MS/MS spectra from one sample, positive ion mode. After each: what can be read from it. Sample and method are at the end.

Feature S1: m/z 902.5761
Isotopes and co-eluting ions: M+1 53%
67.0542:81[C5H7+] 69.0697:65[C5H9+] 79.0541:56[C6H7+] 81.0698:88[C6H9+] 91.0541:83[C7H7+] 93.0698:64[C7H9+] 95.0854:85[C7H11+] 339.2886:194[C21H39O3+] 625.5192:999 626.5222:96
Call: phosphatidylinositol; PI 38:5; C47H81O13P; [M+NH4]+. Elutes at 8.2 min. Collision energy 32.

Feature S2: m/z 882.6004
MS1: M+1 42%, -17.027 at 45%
71.0728:15 86.0963:200[C5H12N+] 98.9840:12 104.1069:15 124.9995:127[C2H6O4P+] 184.0728:999[C5H15NO4P+] 882.6019:298[C52H85NO8P+ (precursor)]
Call: Fragments are those of a phosphatidylcholine. Mass fits PC 44:10, C52H84NO8P, as [M+H]+. Elutes at 8.2 min. Collision energy 32.

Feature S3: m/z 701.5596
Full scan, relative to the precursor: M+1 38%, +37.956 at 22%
60.0808:39 86.0963:164[C5H12N+] 104.1069:15 124.9995:101[C2H6O4P+] 184.0729:999[C5H15NO4P+] 701.5593:124[C39H78N2O6P+ (precursor)]
Call: Level 3: SM 34:2;O2 | C39H77N2O6P | [M+H]+. Elutes at 8.1 min. Collision energy 32.

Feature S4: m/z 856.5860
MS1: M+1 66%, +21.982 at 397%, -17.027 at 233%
60.0808:44[C3H10N+] 71.0729:17 86.0962:201[C5H12N+] 98.9840:11 104.1068:13 124.9995:122[C2H6O4P+] 184.0728:999[C5H15NO4P+] 184.1120:10 185.0761:11 856.5857:293[C50H83NO8P+ (precursor)]
Call: Lipid: PC 42:9 (C50H82NO8P, [M+H]+). Sum composition; the individual chains are not resolved. Elutes at 8.2 min. Collision energy 32.

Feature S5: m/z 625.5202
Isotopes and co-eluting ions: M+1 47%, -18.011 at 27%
67.0542:195[C5H7+] 69.0698:164[C5H9+] 79.0541:134[C6H7+] 81.0698:198[C6H9+] 83.0853:110[C6H11+] 91.0541:183[C7H7+] 93.0697:130[C7H9+] 95.0854:193[C7H11+] 339.2890:270[C21H39O3+] 625.5190:999[C41H69O4+ (precursor)]
Call: C41H69O4+; most likely C41H70O5 as [M+H-H2O]+. No structure assigned. Elutes at 8.2 min. Collision energy 32.

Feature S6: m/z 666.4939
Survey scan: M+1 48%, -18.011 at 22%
57.0700:235[C4H9+] 69.0697:232[C5H9+] 81.0697:403[C6H9+] 83.0489:361[C5H7O+] 95.0489:259[C6H7O+] 95.0853:407[C7H11+] 109.1009:421[C8H13+] 111.0438:259[C6H7O2+] 123.1165:999 267.2675:303[C18H35O+]
Call: C38H68NO8+; most likely C38H64O8 as [M+NH4]+. No structure assigned. Elutes at 8.1 min. Collision energy 32.

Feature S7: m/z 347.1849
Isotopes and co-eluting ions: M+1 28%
95.0490:597[C6H7O+] 95.0854:145[C7H11+] 109.0646:185[C7H9O+] 121.1006:170 123.0438:215[C7H7O2+] 123.1165:326 151.0751:194[C9H11O2+] 167.0699:113[C9H11O3+] 329.1750:136[C20H25O4+ loss of H2O] 347.1844:999[C20H27O5+ (precursor)]
Call: Composition C20H27O5+; not identified further. Elutes at 8.1 min. Collision energy 32.

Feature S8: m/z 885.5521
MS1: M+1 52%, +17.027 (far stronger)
67.0541:116[C5H7+] 69.0697:93[C5H9+] 79.0540:77[C6H7+] 81.0697:112[C6H9+] 83.0854:69[C6H11+] 91.0541:101[C7H7+] 93.0697:83[C7H9+] 95.0853:118[C7H11+] 339.2888:243[C21H39O3+] 625.5190:999
Call: C47H82O13P+; most likely C47H81O13P as [M+H]+. No structure assigned. Likely class: Glycerophospholipids. Elutes at 8.2 min. Collision energy 32.

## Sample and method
Source: Mus musculus
Acquired on: Thermo Q Exactive HF hybrid Orbitrap
Medium: standard chow diet
Material: liver
Study: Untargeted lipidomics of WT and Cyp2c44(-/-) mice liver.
